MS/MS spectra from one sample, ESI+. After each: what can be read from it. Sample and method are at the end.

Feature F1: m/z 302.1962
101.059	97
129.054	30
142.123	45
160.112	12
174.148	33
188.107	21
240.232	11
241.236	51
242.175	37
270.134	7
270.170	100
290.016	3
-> Likely formula C15H27NO5 ([M+H]+, ion C15H28NO5+). Estimated probability 0.98. Eluted at 755 s.
Assigned peaks: 270.170: C14H24NO4+ (loss of CH4O); 242.175: C13H24NO3+ (loss of C2H4O2); 188.107: C12H14NO+; 174.148: C9H20NO2+; 160.112: C11H14N+; 142.123: C8H16NO+; 129.054: C6H9O3+; 101.059: C5H9O2+

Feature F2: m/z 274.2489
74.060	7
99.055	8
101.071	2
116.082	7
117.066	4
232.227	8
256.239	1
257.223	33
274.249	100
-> Likely formula C14H31N3O2 ([M+H]+, ion C14H32N3O2+). Estimated probability 1.00. Eluted at 726 s.
Assigned peaks: 274.249: C14H32N3O2+ (precursor); 257.223: C14H29N2O2+ (loss of NH3); 232.227: C13H30NO2+ (loss of CH2N2); 117.066: C4H9N2O2+; 116.082: C4H10N3O+; 101.071: C4H9N2O+; 99.055: C4H7N2O+; 74.060: C3H8NO+
Chance of each structure for C14H31N3O2 [M+H]+: 0.48 2-(3-decoxy-2-hydroxypropyl)guanidine, CCCCCCCCCCOCC(O)CN=C(N)N; 0.52 none of these

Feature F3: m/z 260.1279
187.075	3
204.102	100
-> Likely formula C15H17NO3 ([M+H]+, ion C15H18NO3+). Estimated probability 0.98. Eluted at 723 s.
Assigned peaks: 204.102: C12H14NO2+ (loss of C3H4O)

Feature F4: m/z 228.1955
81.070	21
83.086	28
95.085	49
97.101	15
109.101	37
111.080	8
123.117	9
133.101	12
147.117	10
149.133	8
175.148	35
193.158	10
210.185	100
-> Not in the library, but it fragments like gabapentin (NCC1(CC(=O)O)CCCCC1) offset by +56.0626 = +C4H8. That gives C13H25NO2 ([M+H]+). The scaffold is a hypothesis. Eluted at 920 s.
Assigned peaks: 210.185: C13H24NO+ (loss of H2O); 193.158: C13H21O+ (loss of H2O + NH3); 175.148: C13H19+ (loss of 2 H2O + NH3); 149.133: C11H17+ (loss of C2H9NO2); 147.117: C11H15+ (loss of C2H11NO2); 133.101: C10H13+ (loss of C3H13NO2); 123.117: C9H15+; 111.080: C7H11O+; 109.101: C8H13+; 95.085: C7H11+; 83.086: C6H11+; 81.070: C6H9+

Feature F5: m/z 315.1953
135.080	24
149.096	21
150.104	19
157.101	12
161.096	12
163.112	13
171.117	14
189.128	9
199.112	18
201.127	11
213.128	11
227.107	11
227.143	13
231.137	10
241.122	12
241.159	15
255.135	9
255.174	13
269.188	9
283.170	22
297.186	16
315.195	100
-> Ion formula C20H27O3+; adduct and structure open. Estimated probability 0.99. Eluted at 889 s.
Assigned peaks: 315.195: C20H27O3+ (precursor); 255.174: C18H23O+ (loss of C2H4O2); 241.159: C17H21O+ (loss of C3H6O2); 241.122: C16H17O2+ (loss of C4H10O); 231.137: C15H19O2+ (loss of C5H8O); 227.143: C16H19O+ (loss of C4H8O2); 227.107: C15H15O2+ (loss of C5H12O); 213.128: C15H17O+; 201.127: C14H17O+; 199.112: C14H15O+; 189.128: C13H17O+; 171.117: C13H15+; 163.112: C11H15O+; 161.096: C11H13O+; 157.101: C12H13+; 150.104: C10H14O+•; 149.096: C10H13O+; 135.080: C9H11O+

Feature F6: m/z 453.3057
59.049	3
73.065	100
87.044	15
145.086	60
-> Tentative composition C22H45O9+. Another ion of the same compound would help confirm this. Estimated probability 0.87. Eluted at 849 s.
Assigned peaks: 145.086: C7H13O3+; 87.044: C4H7O2+; 73.065: C4H9O+

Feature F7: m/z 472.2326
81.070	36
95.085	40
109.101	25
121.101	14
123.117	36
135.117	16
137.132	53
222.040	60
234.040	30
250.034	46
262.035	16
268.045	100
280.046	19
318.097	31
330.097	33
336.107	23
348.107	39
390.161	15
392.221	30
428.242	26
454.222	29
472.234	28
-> Likely formula C26H33NO7 ([M+H]+, ion C26H34NO7+). Estimated probability 0.95. Eluted at 1114 s.
Assigned peaks: 472.234: C26H34NO7+ (precursor); 454.222: C26H32NO6+ (loss of H2O); 428.242: C25H34NO5+ (loss of CO2); 392.221: C25H30NO3+ (loss of CH4O4); 348.107: C17H18NO7+; 336.107: C16H18NO7+; 330.097: C17H16NO6+; 318.097: C16H16NO6+; 280.046: C12H10NO7+; 268.045: C11H10NO7+; 262.035: C12H8NO6+; 250.034: C11H8NO6+; 234.040: C11H8NO5+; 222.040: C10H8NO5+; 137.132: C10H17+; 135.117: C10H15+; 123.117: C9H15+; 121.101: C9H13+; 109.101: C8H13+; 95.085: C7H11+; 81.070: C6H9+

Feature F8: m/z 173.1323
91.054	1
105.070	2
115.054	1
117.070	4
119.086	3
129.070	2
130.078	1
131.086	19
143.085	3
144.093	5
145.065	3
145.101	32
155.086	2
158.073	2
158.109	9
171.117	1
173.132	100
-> Ion formula C13H17+; adduct and structure open. Estimated probability 1.00. Eluted at 946 s.
Assigned peaks: 173.132: C13H17+ (precursor); 158.109: C12H14+•; 145.101: C11H13+ (loss of C2H4); 144.093: C11H12+•; 143.085: C11H11+ (loss of C2H6); 131.086: C10H11+ (loss of C3H6); 129.070: C10H9+ (loss of C3H8); 119.086: C9H11+ (loss of C4H6); 117.070: C9H9+ (loss of C4H8); 105.070: C8H9+ (loss of C5H8)

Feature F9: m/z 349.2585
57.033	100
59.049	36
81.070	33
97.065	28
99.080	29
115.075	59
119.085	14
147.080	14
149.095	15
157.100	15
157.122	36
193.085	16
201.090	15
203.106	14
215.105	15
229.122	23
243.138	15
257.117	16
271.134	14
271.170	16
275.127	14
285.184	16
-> Ion formula C18H37O6+; adduct and structure open. Estimated probability 0.99. Eluted at 811 s.
Assigned peaks: 157.122: C9H17O2+; 149.095: C10H13O+; 147.080: C10H11O+; 119.085: C9H11+; 115.075: C6H11O2+; 99.080: C6H11O+; 97.065: C6H9O+; 81.070: C6H9+; 59.049: C3H7O+; 57.033: C3H5O+

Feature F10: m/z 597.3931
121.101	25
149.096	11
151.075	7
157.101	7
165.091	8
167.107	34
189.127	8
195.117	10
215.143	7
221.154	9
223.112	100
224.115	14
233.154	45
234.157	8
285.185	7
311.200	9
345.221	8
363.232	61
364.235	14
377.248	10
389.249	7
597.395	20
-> Ion formula C40H53O4+; adduct and structure open. Likely class: Prenol lipids. Estimated probability 0.95. Eluted at 1051 s.
Assigned peaks: 597.395: C40H53O4+ (precursor); 389.249: C27H33O2+; 377.248: C26H33O2+; 363.232: C25H31O2+; 345.221: C25H29O+; 311.200: C21H27O2+; 285.185: C19H25O2+; 233.154: C15H21O2+; 223.112: C16H15O+; 221.154: C14H21O2+; 215.143: C15H19O+; 195.117: C15H15+; 189.127: C13H17O+; 167.107: C10H15O2+; 165.091: C10H13O2+; 157.101: C12H13+; 151.075: C9H11O2+; 149.096: C10H13O+; 121.101: C9H13+

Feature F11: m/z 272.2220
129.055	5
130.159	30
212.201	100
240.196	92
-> Ion formula C15H30NO3+; adduct and structure open. Likely class: Fatty Acyls. Estimated probability 1.00. Eluted at 996 s.
Assigned peaks: 240.196: C14H26NO2+ (loss of CH4O); 212.201: C13H26NO+ (loss of C2H4O2); 130.159: C8H20N+; 129.055: C6H9O3+

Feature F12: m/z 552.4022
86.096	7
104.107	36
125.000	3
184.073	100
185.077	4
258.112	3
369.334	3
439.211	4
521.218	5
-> lysophosphatidylcholine; LPC 20:0; C28H58NO7P; [M+H]+. Branching and the place of the chain on the backbone are not determined. Eluted at 1173 s.
Assigned peaks: 184.073: C5H15NO4P+; 104.107: C5H14NO+; 86.096: C5H12N+

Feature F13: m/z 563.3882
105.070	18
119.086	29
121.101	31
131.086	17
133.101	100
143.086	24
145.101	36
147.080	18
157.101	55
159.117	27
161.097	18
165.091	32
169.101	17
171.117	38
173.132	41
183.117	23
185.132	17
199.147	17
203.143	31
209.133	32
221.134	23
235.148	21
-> Tentative composition C40H51O2+. Likely class: Prenol lipids. Estimated probability 0.85. Eluted at 1160 s.
Assigned peaks: 235.148: C18H19+; 209.133: C16H17+; 203.143: C14H19O+; 199.147: C15H19+; 185.132: C14H17+; 183.117: C14H15+; 173.132: C13H17+; 171.117: C13H15+; 169.101: C13H13+; 165.091: C10H13O2+; 161.097: C11H13O+; 159.117: C12H15+; 157.101: C12H13+; 147.080: C10H11O+; 145.101: C11H13+; 143.086: C11H11+; 133.101: C10H13+; 131.086: C10H11+; 121.101: C9H13+; 119.086: C9H11+; 105.070: C8H9+

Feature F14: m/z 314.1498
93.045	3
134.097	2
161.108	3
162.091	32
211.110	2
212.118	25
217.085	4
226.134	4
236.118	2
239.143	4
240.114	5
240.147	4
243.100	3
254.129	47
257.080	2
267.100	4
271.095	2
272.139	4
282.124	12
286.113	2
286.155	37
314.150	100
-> Likely formula C17H19N3O3 ([M+H]+, ion C17H20N3O3+). Estimated probability 0.76. Eluted at 983 s.
Assigned peaks: 314.150: C17H20N3O3+ (precursor); 286.155: C16H20N3O2+ (loss of CO); 282.124: C16H16N3O2+ (loss of CH4O); 272.139: C15H18N3O2+ (loss of C2H2O); 254.129: C15H16N3O+ (loss of C2H4O2); 240.114: C14H14N3O+ (loss of C3H6O2); 226.134: C14H16N3+ (loss of C3H4O3); 217.085: C13H13O3+ (loss of C4H7N3); 212.118: C13H14N3+; 162.091: C10H12NO+; 161.108: C10H13N2+; 134.097: C9H12N+; 93.045: C5H5N2+

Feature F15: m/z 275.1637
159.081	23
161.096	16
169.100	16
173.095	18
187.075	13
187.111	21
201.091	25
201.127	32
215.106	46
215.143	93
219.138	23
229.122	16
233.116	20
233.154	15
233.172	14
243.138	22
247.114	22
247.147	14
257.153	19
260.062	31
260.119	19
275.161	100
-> Ion formula C17H23O3+; adduct and structure open. Estimated probability 0.97. Eluted at 797 s.
Assigned peaks: 257.153: C17H21O2+ (loss of H2O); 243.138: C16H19O2+ (loss of CH4O); 233.154: C15H21O2+ (loss of C2H2O); 233.116: C14H17O3+ (loss of C3H6); 229.122: C15H17O2+ (loss of C2H6O); 219.138: C14H19O2+ (loss of C3H4O); 215.143: C15H19O+ (loss of C2H4O2); 215.106: C14H15O2+ (loss of C3H8O); 201.127: C14H17O+ (loss of C3H6O2); 201.091: C13H13O2+ (loss of C4H10O); 187.111: C13H15O+ (loss of C4H8O2); 187.075: C12H11O2+ (loss of C5H12O); 173.095: C12H13O+; 169.100: C13H13+; 161.096: C11H13O+; 159.081: C11H11O+

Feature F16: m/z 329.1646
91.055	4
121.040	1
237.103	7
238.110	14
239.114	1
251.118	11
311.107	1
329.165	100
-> Likely formula C22H20N2O ([M+H]+, ion C22H21N2O+). Estimated probability 0.89. Eluted at 1024 s.
Assigned peaks: 329.165: C22H21N2O+ (precursor); 251.118: C16H15N2O+ (loss of C6H6); 238.110: C15H14N2O+•; 237.103: C15H13N2O+ (loss of C7H8); 121.040: C6H5N2O+

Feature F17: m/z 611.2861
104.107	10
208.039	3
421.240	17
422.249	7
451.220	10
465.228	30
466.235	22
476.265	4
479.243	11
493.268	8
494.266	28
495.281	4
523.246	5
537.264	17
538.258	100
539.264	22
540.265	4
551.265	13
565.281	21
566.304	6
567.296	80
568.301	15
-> Likely formula C35H38N4O6 ([M+H]+, ion C35H39N4O6+). Likely class: Tetrapyrroles and derivatives. Estimated probability 0.92. Eluted at 1129 s.
Assigned peaks: 567.296: C34H39N4O4+ (loss of CO2); 565.281: C34H37N4O4+ (loss of CH2O2); 551.265: C33H35N4O4+ (loss of C2H4O2); 538.258: C34H36NO5+ (loss of CH3N3O); 465.228: C29H29N4O2+; 422.249: C30H32NO+; 104.107: C5H14NO+

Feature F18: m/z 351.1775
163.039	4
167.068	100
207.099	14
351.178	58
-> Likely formula C17H28O6 ([M+Na]+, ion C17H28NaO6+). Estimated probability 0.96. Eluted at 868 s.
Assigned peaks: 351.178: C17H28NaO6+ (precursor); 207.099: C10H16NaO3+; 167.068: C7H12NaO3+; 163.039: C9H7O3+

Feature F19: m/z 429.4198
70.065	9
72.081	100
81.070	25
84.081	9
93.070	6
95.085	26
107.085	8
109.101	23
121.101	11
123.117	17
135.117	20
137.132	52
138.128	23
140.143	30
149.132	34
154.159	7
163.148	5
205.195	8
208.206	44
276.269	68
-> Likely formula C29H52N2 ([M+H]+, ion C29H53N2+). Estimated probability 0.90. Eluted at 746 s.
Assigned peaks: 276.269: C19H34N+; 208.206: C14H26N+; 205.195: C15H25+; 163.148: C12H19+; 154.159: C10H20N+; 149.132: C11H17+; 140.143: C9H18N+; 138.128: C9H16N+; 137.132: C10H17+; 135.117: C10H15+; 123.117: C9H15+; 121.101: C9H13+; 109.101: C8H13+; 107.085: C8H11+; 95.085: C7H11+; 93.070: C7H9+; 84.081: C5H10N+; 81.070: C6H9+; 72.081: C4H10N+; 70.065: C4H8N+
Chance of each structure for C29H52N2 [M+H]+: 0.12 CC(C)=CCCC(C)=CCCC(C)=CCNCCCCNCC=C(C)CCC=C(C)C (in silico); 0.09 CC(C)=CCNCCCCN(CC=C(C)C)CC1C(C)=CCC2C(C)(C)CCCC12C; 0.79 none of these

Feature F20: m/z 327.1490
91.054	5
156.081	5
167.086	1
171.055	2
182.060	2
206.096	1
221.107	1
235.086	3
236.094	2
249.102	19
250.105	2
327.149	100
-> Likely formula C22H18N2O ([M+H]+, ion C22H19N2O+). Estimated probability 0.97. Eluted at 1052 s.
Assigned peaks: 327.149: C22H19N2O+ (precursor); 249.102: C16H13N2O+ (loss of C6H6); 236.094: C15H12N2O+•; 235.086: C15H11N2O+ (loss of C7H8); 206.096: C15H12N+; 182.060: C12H8NO+; 171.055: C10H7N2O+; 156.081: C11H10N+; 91.054: C7H7+

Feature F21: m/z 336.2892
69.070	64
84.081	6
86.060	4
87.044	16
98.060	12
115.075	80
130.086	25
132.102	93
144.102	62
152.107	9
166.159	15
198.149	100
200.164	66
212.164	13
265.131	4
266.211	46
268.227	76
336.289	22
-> Likely formula C21H37NO2 ([M+H]+, ion C21H38NO2+). Estimated probability 0.70. Eluted at 698 s.
Assigned peaks: 336.289: C21H38NO2+ (precursor); 268.227: C16H30NO2+ (loss of C5H8); 266.211: C16H28NO2+ (loss of C5H10); 212.164: C12H22NO2+; 200.164: C11H22NO2+; 198.149: C11H20NO2+; 166.159: C11H20N+; 152.107: C9H14NO+; 144.102: C7H14NO2+; 132.102: C6H14NO2+; 130.086: C6H12NO2+; 115.075: C6H11O2+; 98.060: C5H8NO+; 87.044: C4H7O2+; 84.081: C5H10N+; 69.070: C5H9+

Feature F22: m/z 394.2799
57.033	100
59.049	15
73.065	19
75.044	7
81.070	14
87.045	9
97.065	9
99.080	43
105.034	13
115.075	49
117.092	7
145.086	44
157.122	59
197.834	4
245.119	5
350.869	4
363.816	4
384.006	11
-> Likely formula C19H36O7 ([M+NH4]+, ion C19H40NO7+). Estimated probability 0.97. Eluted at 1010 s.
Assigned peaks: 157.122: C9H17O2+; 145.086: C7H13O3+; 117.092: C6H13O2+; 115.075: C6H11O2+; 105.034: C7H5O+; 99.080: C6H11O+; 97.065: C6H9O+; 87.045: C4H7O2+; 81.070: C6H9+; 75.044: C3H7O2+; 73.065: C4H9O+; 59.049: C3H7O+; 57.033: C3H5O+

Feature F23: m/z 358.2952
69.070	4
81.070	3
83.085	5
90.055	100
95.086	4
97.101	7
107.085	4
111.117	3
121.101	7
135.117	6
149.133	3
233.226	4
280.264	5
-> Ion formula C20H40NO4+; adduct and structure open. Likely class: Carboxylic acids and derivatives. Estimated probability 1.00. Eluted at 1206 s.
Assigned peaks: 280.264: C18H34NO+ (loss of C2H6O3); 135.117: C10H15+; 121.101: C9H13+; 97.101: C7H13+; 95.086: C7H11+; 90.055: C3H8NO2+; 83.085: C6H11+; 69.070: C5H9+

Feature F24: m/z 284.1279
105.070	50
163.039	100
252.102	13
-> Likely formula C17H17NO3 ([M+H]+, ion C17H18NO3+). Likely class: Benzene and substituted derivatives. Estimated probability 1.00. Eluted at 733 s.
Assigned peaks: 252.102: C16H14NO2+ (loss of CH4O); 163.039: C9H7O3+; 105.070: C8H9+
Chance of each structure for C17H17NO3 [M+H]+: 0.30 methyl 2-(2-phenylethylcarbamoyl)benzoate, COC(=O)c1ccccc1C(=O)NCCc1ccccc1; 0.04 3-(3,4-dihydroxyphenyl)-N-(2-phenylethyl)prop-2-enamide, O=C(C=Cc1ccc(O)c(O)c1)NCCc1ccccc1; 0.04 methyl 4-(2-phenylethylcarbamoyl)benzoate, COC(=O)c1ccc(C(=O)NCCc2ccccc2)cc1; 0.62 none of these

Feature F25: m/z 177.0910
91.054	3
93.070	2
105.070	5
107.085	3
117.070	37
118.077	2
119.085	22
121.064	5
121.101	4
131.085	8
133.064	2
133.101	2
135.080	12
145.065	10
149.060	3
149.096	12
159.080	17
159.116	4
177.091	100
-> Ion formula C11H13O2+; adduct and structure open. Estimated probability 1.00. Eluted at 795 s.
Assigned peaks: 177.091: C11H13O2+ (precursor); 159.080: C11H11O+ (loss of H2O); 149.096: C10H13O+ (loss of CO); 149.060: C9H9O2+ (loss of C2H4); 145.065: C10H9O+ (loss of CH4O); 135.080: C9H11O+ (loss of C2H2O); 133.101: C10H13+ (loss of CO2); 133.064: C9H9O+ (loss of C2H4O); 131.085: C10H11+ (loss of CH2O2); 121.101: C9H13+ (loss of C2O2); 121.064: C8H9O+ (loss of C3H4O); 119.085: C9H11+ (loss of C2H2O2); 117.070: C9H9+ (loss of C2H4O2); 107.085: C8H11+ (loss of C3H2O2); 105.070: C8H9+ (loss of C3H4O2); 93.070: C7H9+ (loss of C4H4O2); 91.054: C7H7+ (loss of C4H6O2)

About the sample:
Source given for the study: environmental samples
MS platform: Q Exactive
Preparation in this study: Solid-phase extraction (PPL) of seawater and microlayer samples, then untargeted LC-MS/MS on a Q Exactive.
Material: total organic matter
Extract: solid-phase extraction (PPL)
Setting: seaspray mesocosm
Dataset: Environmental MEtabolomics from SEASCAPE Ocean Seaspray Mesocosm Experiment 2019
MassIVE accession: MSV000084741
